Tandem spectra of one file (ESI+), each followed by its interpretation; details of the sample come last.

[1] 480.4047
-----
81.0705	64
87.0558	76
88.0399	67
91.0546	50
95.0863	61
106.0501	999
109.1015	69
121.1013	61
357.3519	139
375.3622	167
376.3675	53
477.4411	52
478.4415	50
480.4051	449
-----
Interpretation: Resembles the [M+H]+ spectrum of FA 24:1 amide of serine (m/z 454.3891); the precursor differs by +C2H2. That gives C29H53NO4 ([M+H]+). The scaffold is a hypothesis. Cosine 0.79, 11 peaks. Eluted at 17.6 min.
Assigned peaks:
  m/z 81.0705 C6H9+
  m/z 88.0399 C3H6NO2+
  m/z 95.0863 C7H11+
  m/z 106.0501 C3H8NO3+
  m/z 109.1015 C8H13+
  m/z 121.1013 C9H13+
  m/z 357.3519 C26H45+
  m/z 375.3622 C26H47O+
  m/z 480.4051 precursor

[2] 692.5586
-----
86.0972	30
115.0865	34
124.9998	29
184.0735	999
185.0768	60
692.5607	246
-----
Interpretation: [M+H]+ of PC O-30:0, C38H78NO7P (rule-based lipid annotation). Eluted at 17.8 min.
Assigned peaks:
  m/z 184.0735 C5H15NO4P+
  m/z 692.5607 precursor

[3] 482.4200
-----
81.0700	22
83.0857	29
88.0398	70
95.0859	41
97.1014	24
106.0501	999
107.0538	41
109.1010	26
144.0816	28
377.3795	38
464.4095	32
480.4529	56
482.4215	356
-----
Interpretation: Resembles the [M+H]+ spectrum of Ser-C21:0 (CCCCCCCCCCCCCCCCCCCCC(=O)NC(CO)C(=O)O, m/z 414.3578); the precursor differs by +C5H8. That gives C29H55NO4 ([M+H]+). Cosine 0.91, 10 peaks. Eluted at 17.9 min.
Assigned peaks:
  m/z 81.0700 C6H9+
  m/z 83.0857 C6H11+
  m/z 88.0398 C3H6NO2+
  m/z 95.0859 C7H11+
  m/z 97.1014 C7H13+
  m/z 106.0501 C3H8NO3+
  m/z 109.1010 C8H13+
  m/z 377.3795 C26H49O+
  m/z 464.4095 C29H54NO3+ loss of H2O
  m/z 482.4215 precursor

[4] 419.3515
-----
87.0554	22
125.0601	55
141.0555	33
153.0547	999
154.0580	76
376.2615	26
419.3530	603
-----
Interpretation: Likely formula C27H46O3 ([M+H]+, ion C27H47O3+). Eluted at 18.0 min.
Assigned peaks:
  m/z 125.0601 C7H9O2+
  m/z 153.0547 C8H9O3+
  m/z 419.3530 precursor
Possible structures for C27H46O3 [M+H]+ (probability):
  CCCCCCCCCCCCCCCCCCCCC1=CC(=O)C=C(OC)C1=O (in silico) 8%
  COc1c(O)cc(O)cc1CCC(C)CCCC(C)CCCC(C)CCC=C(C)C 4%
  not listed 88%

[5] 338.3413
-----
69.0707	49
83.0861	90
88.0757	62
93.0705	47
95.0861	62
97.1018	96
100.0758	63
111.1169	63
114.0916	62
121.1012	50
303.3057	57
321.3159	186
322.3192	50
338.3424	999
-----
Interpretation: Likely formula C22H43NO ([M+H]+, ion C22H44NO+). Eluted at 18.0 min.
Assigned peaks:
  m/z 69.0707 C5H9+
  m/z 83.0861 C6H11+
  m/z 88.0757 C4H10NO+
  m/z 93.0705 C7H9+
  m/z 95.0861 C7H11+
  m/z 97.1018 C7H13+
  m/z 100.0758 C5H10NO+
  m/z 111.1169 C8H15+
  m/z 114.0916 C6H12NO+
  m/z 121.1012 C9H13+
  m/z 303.3057 C22H39+ loss of H2O + NH3
  m/z 321.3159 C22H41O+ loss of NH3
  m/z 338.3424 precursor

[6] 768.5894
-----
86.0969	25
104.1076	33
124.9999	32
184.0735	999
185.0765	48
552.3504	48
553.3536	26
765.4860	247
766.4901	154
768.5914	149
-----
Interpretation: [M+H]+ of PC O-36:4, C44H82NO7P (rule-based lipid annotation). Eluted at 18.2 min.
Assigned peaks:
  m/z 184.0735 C5H15NO4P+
  m/z 768.5914 precursor

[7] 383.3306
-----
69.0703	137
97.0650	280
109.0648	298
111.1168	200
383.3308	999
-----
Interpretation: Likely formula C27H42O ([M+H]+, ion C27H43O+). Eluted at 18.2 min.
Assigned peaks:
  m/z 69.0703 C5H9+
  m/z 97.0650 C6H9O+
  m/z 109.0648 C7H9O+
  m/z 111.1168 C8H15+
  m/z 383.3308 precursor
Possible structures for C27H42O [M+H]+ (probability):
  CC(C)CC=CC(C)C1CCC2C3CCC4=CC(=O)CCC4(C)C3CCC12C 26%
  CCC(C)C=CC(C)C1CCC2C3CCC4=CC(=O)CCC4(C)C3CCC12C 18%
  not listed 56%

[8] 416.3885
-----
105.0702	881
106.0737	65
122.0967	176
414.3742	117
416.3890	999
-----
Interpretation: Likely formula C28H49NO ([M+H]+, ion C28H50NO+). Eluted at 18.2 min.
Assigned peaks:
  m/z 105.0702 C8H9+
  m/z 122.0967 C8H12N+
  m/z 416.3890 precursor
Possible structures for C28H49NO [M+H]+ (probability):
  CCCCCCCCCCCCCCCCCCCC(=O)NCCc1ccccc1 (in silico) 17%
  not listed 83%

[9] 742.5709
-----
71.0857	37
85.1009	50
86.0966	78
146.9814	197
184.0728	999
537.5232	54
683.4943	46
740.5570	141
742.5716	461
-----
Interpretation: Likely formula C42H80NO7P ([M+H]+, ion C42H81NO7P+). Eluted at 21.7 min.
Assigned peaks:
  m/z 85.1009 C6H13+
  m/z 86.0966 C5H12N+
  m/z 184.0728 C5H15NO4P+
  m/z 537.5232 C35H69O3+
  m/z 742.5716 precursor

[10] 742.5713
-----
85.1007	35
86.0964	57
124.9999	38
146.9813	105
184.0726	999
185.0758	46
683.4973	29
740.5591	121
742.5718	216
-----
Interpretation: Likely formula C42H80NO7P ([M+H]+, ion C42H81NO7P+). Class: Glycerophospholipids. Eluted at 21.7 min.
Assigned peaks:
  m/z 86.0964 C5H12N+
  m/z 184.0726 C5H15NO4P+
  m/z 742.5718 precursor

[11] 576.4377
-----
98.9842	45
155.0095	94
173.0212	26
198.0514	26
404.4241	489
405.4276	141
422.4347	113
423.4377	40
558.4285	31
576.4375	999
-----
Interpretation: Best formula C31H62NO6P as [M+H]+; not identified further. Eluted at 24.4 min.
Assigned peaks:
  m/z 98.9842 H4O4P+
  m/z 155.0095 C3H8O5P+
  m/z 173.0212 C3H10O6P+
  m/z 198.0514 C5H13NO5P+
  m/z 404.4241 C28H54N+
  m/z 422.4347 C28H56NO+
  m/z 558.4285 C31H61NO5P+ loss of H2O
  m/z 576.4375 precursor

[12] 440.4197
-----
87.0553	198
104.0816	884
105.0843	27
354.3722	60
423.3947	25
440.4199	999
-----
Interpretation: C26H54N3O2+ fits the precursor and fragments; [M+H]+ of C26H53N3O2. Structure not assigned. Eluted at 24.6 min.
Assigned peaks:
  m/z 87.0553 C3H7N2O+
  m/z 104.0816 C3H10N3O+
  m/z 354.3722 C23H48NO+ loss of C3H6N2O
  m/z 440.4199 precursor

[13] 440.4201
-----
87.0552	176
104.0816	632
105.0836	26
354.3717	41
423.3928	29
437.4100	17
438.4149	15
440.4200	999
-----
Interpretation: Best formula C26H53N3O2 as [M+H]+; not identified further. Eluted at 24.7 min.
Assigned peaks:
  m/z 87.0552 C3H7N2O+
  m/z 104.0816 C3H10N3O+
  m/z 354.3717 C23H48NO+ loss of C3H6N2O
  m/z 423.3928 C26H51N2O2+ loss of NH3

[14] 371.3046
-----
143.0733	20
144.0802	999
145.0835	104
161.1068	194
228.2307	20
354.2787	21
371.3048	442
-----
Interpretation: [M+H]+, C24H38N2O, CCCCCCCCCCCCCC(=O)NCCc1c[nH]c2ccccc12, tryptamine-C14:0 [level 2] Branching and double-bond position are not determined by this spectrum. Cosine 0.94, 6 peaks. Eluted at 24.7 min.
Assigned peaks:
  m/z 144.0802 C10H10N+
  m/z 161.1068 C10H13N2+
  m/z 228.2307 C14H30NO+
  m/z 354.2787 C24H36NO+ loss of NH3
  m/z 371.3048 precursor

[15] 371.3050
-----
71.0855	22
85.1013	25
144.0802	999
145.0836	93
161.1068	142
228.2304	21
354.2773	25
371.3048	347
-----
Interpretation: Level 2: tryptamine-C14:0 | C24H38N2O | [M+H]+ | CCCCCCCCCCCCCC(=O)NCCc1c[nH]c2ccccc12 Chain, branch and double-bond positions are not determined. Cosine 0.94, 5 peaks. Eluted at 24.7 min.
Assigned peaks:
  m/z 144.0802 C10H10N+
  m/z 161.1068 C10H13N2+
  m/z 228.2304 C14H30NO+
  m/z 354.2773 C24H36NO+ loss of NH3
  m/z 371.3048 precursor

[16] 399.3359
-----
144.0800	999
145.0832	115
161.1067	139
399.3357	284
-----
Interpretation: [M+H]+, C26H42N2O, CCCCCCCCCCCCCCCC(=O)NCCc1c[nH]c2ccccc12, N-Palmitoyltryptamine [level 2] Branching and double-bond position are not determined by this spectrum. Eluted at 24.9 min.
Assigned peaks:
  m/z 144.0800 C10H10N+
  m/z 161.1067 C10H13N2+
  m/z 399.3357 precursor

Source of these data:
Source: Callyspongia (sponge)
Preparation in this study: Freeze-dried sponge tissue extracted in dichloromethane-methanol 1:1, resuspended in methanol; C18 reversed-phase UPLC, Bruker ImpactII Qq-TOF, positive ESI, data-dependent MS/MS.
Sample: setting: Solomon Islands; material: frozen sponge tissue; method: C18 reversed phase, positive ESI, Bruker ImpactII Qq-TOF; extract: dichloromethane-methanol (1:1)
Project: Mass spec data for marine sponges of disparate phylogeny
Tags: Marine sponge, Natural products
